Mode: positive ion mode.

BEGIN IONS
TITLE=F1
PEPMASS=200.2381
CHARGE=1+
41.0392 274 C3H5+
43.0549 999 C3H7+
57.0703 106 C4H9+
61.0400 21
END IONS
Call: Composition C13H30N+; not identified further. Retention 9.3 min.

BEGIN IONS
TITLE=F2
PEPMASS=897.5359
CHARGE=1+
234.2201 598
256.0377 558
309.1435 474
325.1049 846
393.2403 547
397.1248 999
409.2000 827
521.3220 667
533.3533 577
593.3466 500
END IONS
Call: Unassigned. Retention 9.4 min.

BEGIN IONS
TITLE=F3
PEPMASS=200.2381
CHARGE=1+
41.0387 428 C3H5+
43.0545 999 C3H7+
44.0498 113 C2H6N+
56.0511 22
57.0697 98 C4H9+
67.0550 16
171.1033 11
184.1095 35
END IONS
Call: Composition C13H30N+; not identified further. Class: Organonitrogen compounds. Retention 9.5 min.

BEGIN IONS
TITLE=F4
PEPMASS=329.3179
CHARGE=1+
42.0335 198 C2H4N+
43.0548 680 C3H7+
46.0657 132 C2H8N+
57.0699 999 C4H9+
71.0860 418 C5H11+
94.0656 191 C6H8N+
95.0855 267 C7H11+
105.9627 126
109.1018 166 C8H13+
128.8699 127
END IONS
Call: Composition C19H41N2O2+; not identified further. Retention 9.5 min.

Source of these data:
Sample: method: positive ESI, C18, iterative data-dependent MS/MS, collision energy 40 eV; run type: pooled QC
Data set: Apple Fruit Methanolic Extraction of Metabolites - Data Dependent LC-MSMS
